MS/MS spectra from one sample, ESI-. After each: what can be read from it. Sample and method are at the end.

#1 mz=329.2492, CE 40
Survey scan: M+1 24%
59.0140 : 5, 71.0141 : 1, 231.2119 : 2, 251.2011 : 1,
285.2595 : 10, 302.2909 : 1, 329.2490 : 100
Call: The ion is C22H33O2-. May be an in-source fragment. (p = 1.00). Elutes at 885 s.
Assigned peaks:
  59.0140: C2H3O2-
  71.0141: C3H3O2-
  231.2119: C17H27- (loss of C5H6O2)
  285.2595: C21H33- (loss of CO2)
  329.2490: C22H33O2- precursor

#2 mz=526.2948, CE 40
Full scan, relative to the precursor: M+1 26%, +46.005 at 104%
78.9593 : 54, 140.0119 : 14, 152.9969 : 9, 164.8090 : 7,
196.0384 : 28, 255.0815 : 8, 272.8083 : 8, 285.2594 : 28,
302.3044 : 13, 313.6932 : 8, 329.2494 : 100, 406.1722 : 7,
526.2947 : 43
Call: LPE 22:5, C27H46NO7P, [M-H]-; lysophosphatidylethanolamine by its class-specific fragments. Elutes at 881 s.
Assigned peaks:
  78.9593: O3P-
  140.0119: C2H7NO4P-
  152.9969: C3H6O5P-
  196.0384: C5H11NO5P-
  255.0815: C19H11O-
  285.2594: C21H33-
  329.2494: C22H33O2-
  526.2947: C27H45NO7P- precursor

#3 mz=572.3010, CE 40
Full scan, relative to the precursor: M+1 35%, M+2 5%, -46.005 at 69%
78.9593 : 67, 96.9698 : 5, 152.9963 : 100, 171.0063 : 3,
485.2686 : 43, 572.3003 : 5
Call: The ion is C28H47NO9P-. Class: Glycerophospholipids. (p = 1.00). Elutes at 883 s.
Assigned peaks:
  78.9593: O3P-
  96.9698: H2O4P-
  152.9963: C3H6O5P-
  485.2686: C25H42O7P- (loss of C3H5NO2)
  572.3003: C28H47NO9P- precursor

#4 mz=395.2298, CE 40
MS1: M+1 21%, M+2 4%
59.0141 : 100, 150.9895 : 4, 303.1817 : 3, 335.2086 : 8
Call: Formula only (level 4): ion C18H35O9-; adduct uncertain. Elutes at 880 s.
Assigned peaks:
  59.0141: C2H3O2-
  335.2086: C16H31O7- (loss of C2H4O2)

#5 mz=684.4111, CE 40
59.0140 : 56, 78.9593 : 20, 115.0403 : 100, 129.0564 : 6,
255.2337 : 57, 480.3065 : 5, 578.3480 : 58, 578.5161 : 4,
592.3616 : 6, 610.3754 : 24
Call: The ion is best explained as C32H63NO12P-. Elutes at 884 s.
Assigned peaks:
  59.0140: C2H3O2-
  78.9593: O3P-
  115.0403: C5H7O3-
  129.0564: C6H9O3-
  255.2337: C16H31O2-
  578.3480: C28H53NO9P-
  610.3754: C29H57NO10P- (loss of C3H6O2)

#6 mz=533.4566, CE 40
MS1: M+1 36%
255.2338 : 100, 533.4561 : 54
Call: The ion is C32H62NaO4-. This ion alone may not settle the call. (p = 0.93). Elutes at 889 s.
Assigned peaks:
  255.2338: C16H31O2-
  533.4561: C32H62NaO4- precursor

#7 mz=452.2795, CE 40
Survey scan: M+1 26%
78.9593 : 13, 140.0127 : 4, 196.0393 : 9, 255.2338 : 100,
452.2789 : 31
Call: Level 3: LPE 16:0 | C21H44NO7P | [M-H]-. Branching and the place of the chain on the backbone are not determined. Elutes at 887 s.
Assigned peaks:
  78.9593: O3P-
  196.0393: C5H11NO5P-
  255.2338: C16H31O2-
  452.2789: C21H43NO7P- precursor

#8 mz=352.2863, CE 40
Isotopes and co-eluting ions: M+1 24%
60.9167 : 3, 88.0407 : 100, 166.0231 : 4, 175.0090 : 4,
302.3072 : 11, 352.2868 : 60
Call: C21H38NO3-; most likely C21H39NO3 as [M-H]-. No structure assigned. (p = 0.96). Elutes at 886 s.
Assigned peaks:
  88.0407: C3H6NO2-
  352.2868: C21H38NO3- precursor

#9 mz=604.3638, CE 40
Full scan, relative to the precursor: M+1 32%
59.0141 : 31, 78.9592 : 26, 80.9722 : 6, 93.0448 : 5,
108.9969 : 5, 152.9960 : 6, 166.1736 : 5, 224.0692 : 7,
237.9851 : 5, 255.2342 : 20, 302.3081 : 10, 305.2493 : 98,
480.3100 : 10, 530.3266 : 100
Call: The ion is C30H55NO9P-. (p = 0.96). Elutes at 886 s.
Assigned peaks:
  59.0141: C2H3O2-
  78.9592: O3P-
  152.9960: C3H6O5P-
  224.0692: C7H15NO5P-
  255.2342: C16H31O2-
  302.3081: C18H40NO2-
  305.2493: C20H33O2-
  480.3100: C23H47NO7P-
  530.3266: C27H49NO7P- (loss of C3H6O2)

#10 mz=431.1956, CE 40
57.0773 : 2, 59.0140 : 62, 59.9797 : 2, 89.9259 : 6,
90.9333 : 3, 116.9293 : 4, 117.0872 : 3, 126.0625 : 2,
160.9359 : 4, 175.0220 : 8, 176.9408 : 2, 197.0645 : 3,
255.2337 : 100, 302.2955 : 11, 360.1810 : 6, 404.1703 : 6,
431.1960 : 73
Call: Not annotated. Elutes at 891 s.

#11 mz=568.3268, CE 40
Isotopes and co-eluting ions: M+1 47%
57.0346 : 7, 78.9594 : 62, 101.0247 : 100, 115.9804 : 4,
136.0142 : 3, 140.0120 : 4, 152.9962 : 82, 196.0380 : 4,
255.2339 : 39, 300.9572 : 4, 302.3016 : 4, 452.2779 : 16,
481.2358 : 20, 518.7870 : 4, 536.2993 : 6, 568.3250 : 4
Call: Precursor ion composition C26H51NO10P-; no structure assigned. Elutes at 882 s.
Assigned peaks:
  57.0346: C3H5O-
  78.9594: O3P-
  101.0247: C4H5O3-
  152.9962: C3H6O5P-
  255.2339: C16H31O2-
  452.2779: C25H40O7-•
  536.2993: C25H47NO9P- (loss of CH4O)
  568.3250: C26H51NO10P- precursor

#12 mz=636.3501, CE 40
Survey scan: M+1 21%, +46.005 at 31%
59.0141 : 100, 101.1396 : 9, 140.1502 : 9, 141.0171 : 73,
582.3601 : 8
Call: Unassigned. Elutes at 889 s.

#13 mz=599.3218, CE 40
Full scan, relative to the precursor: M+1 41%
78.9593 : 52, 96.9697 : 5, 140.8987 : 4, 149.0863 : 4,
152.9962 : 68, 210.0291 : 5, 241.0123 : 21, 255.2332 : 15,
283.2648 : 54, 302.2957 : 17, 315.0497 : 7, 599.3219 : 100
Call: Lipid: LPI 18:0 (C27H53O12P, [M-H]-). Elutes at 893 s.
Assigned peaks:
  78.9593: O3P-
  96.9697: H2O4P-
  152.9962: C3H6O5P-
  241.0123: C6H10O8P-
  255.2332: C16H31O2-
  283.2648: C18H35O2-
  315.0497: C9H16O10P-
  599.3219: C27H52O12P- precursor

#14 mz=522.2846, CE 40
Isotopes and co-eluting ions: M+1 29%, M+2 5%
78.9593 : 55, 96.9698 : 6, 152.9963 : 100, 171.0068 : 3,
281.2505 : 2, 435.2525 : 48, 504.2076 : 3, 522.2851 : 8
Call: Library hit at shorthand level: LPS 18:1 | C24H46NO9P | [M-H]-. Elutes at 880 s.
Assigned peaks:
  78.9593: O3P-
  96.9698: H2O4P-
  152.9963: C3H6O5P-
  171.0068: C3H8O6P-
  435.2525: C21H40O7P- (loss of C3H5NO2)
  522.2851: C24H45NO9P- precursor

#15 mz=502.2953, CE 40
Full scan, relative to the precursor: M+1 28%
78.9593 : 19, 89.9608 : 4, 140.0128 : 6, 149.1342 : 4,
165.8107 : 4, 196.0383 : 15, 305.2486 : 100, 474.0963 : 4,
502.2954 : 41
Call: LPE 20:3, C25H46NO7P, [M-H]-; lysophosphatidylethanolamine by its class-specific fragments. The chain is known only by its carbons and double bonds. Elutes at 883 s.
Assigned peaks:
  78.9593: O3P-
  140.0128: C2H7NO4P-
  149.1342: C11H17-
  196.0383: C5H11NO5P-
  305.2486: C20H33O2-
  502.2954: C25H45NO7P- precursor

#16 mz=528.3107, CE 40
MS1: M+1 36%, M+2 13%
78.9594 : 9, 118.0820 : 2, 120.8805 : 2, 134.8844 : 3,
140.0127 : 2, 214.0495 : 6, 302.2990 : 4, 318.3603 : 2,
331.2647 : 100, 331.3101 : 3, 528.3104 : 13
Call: lysophosphatidylethanolamine; LPE 22:4; C27H48NO7P; [M-H]-. Double-bond position and branching are not determined. Elutes at 886 s.
Assigned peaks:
  78.9594: O3P-
  214.0495: C5H13NO6P-
  331.2647: C22H35O2-
  528.3104: C27H47NO7P- precursor

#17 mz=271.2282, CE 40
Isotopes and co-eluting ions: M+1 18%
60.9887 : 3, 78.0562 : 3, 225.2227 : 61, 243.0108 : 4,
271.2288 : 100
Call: The ion is C16H31O3-. (p = 1.00). Elutes at 882 s.
Assigned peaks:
  225.2227: C15H29O- (loss of CH2O2)
  271.2288: C16H31O3- precursor

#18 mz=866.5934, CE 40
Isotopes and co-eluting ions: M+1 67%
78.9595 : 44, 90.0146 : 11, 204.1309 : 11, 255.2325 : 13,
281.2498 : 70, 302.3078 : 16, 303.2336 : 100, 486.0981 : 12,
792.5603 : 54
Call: PC 18:1_20:4, C46H82NO8P, [M+CH3COO]-; phosphatidylcholine by its class-specific fragments. Elutes at 886 s.
Assigned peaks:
  78.9595: O3P-
  281.2498: C18H33O2-
  302.3078: C18H40NO2-
  303.2336: C20H31O2-

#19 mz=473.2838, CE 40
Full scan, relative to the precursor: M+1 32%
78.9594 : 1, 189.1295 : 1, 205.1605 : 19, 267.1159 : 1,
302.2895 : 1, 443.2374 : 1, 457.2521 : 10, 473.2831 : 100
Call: C28H42O4P-; most likely C28H43O4P as [M-H]-. No structure assigned. (p = 0.99). Elutes at 886 s.
Chance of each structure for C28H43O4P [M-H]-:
  bis(2,4-ditert-butylphenyl) hydrogen phosphate, CC(C)(C)c1ccc(OP(=O)(O)Oc2ccc(C(C)(C)C)cc2C(C)(C)C)c(C(C)(C)C)c1: 0.44
  bis(3,5-ditert-butyl-4-hydroxyphenyl)phosphinic acid, CC(C)(C)c1cc(P(=O)(O)c2cc(C(C)(C)C)c(O)c(C(C)(C)C)c2)cc(C(C)(C)C)c1O: 0.11
  bis(3,5-ditert-butylphenyl) hydrogen phosphate, CC(C)(C)c1cc(OP(=O)(O)Oc2cc(C(C)(C)C)cc(C(C)(C)C)c2)cc(C(C)(C)C)c1: 0.04
  not listed: 0.41
Assigned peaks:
  78.9594: O3P-
  205.1605: C14H21O-
  267.1159: C14H20O3P-
  457.2521: C27H38O4P- (loss of CH4)
  473.2831: C28H42O4P- precursor

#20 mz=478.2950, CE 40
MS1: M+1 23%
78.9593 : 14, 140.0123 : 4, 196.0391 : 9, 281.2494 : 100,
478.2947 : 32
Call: Fragments are those of a lysophosphatidylethanolamine. Mass fits LPE 18:1, C23H46NO7P, as [M-H]-. The chain is known only by its carbons and double bonds. Elutes at 893 s.
Assigned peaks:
  78.9593: O3P-
  140.0123: C2H7NO4P-
  196.0391: C5H11NO5P-
  281.2494: C18H33O2-
  478.2947: C23H45NO7P- precursor

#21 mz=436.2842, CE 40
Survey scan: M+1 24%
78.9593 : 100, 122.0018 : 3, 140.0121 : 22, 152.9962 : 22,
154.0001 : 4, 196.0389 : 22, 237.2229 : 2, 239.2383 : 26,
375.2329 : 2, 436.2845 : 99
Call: The ion is C21H43NO6P-. (p = 1.00). Elutes at 894 s.
Assigned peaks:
  78.9593: O3P-
  140.0121: C2H7NO4P-
  152.9962: C3H6O5P-
  196.0389: C5H11NO5P-
  239.2383: C16H31O-
  436.2845: C21H43NO6P- precursor

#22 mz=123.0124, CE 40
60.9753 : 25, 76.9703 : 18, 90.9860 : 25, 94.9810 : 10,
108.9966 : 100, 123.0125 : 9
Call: Best ion formula, uncertain: C3H7O3S-. (p = 0.63). Elutes at 883 s.
Assigned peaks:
  60.9753: CHOS- (loss of C2H6O2)
  76.9703: CHO2S- (loss of C2H6O)
  90.9860: C2H3O2S- (loss of CH4O)
  94.9810: CH3O3S- (loss of C2H4)
  108.9966: C2H5O3S- (loss of CH2)
  123.0125: C3H7O3S- precursor

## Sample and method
Source: Mus musculus
Instrument: Thermo Q Exactive HF hybrid Orbitrap
Material: anterior cingulate cortex
Genotype: FMR1 knockout
This injection: chromatography: Reversed phase; Thermo Hypersil GOLD aQ (100 x 2.1mm,1.9um); treatment: KO; sample source: Anterior Cingulate Cortex
Study: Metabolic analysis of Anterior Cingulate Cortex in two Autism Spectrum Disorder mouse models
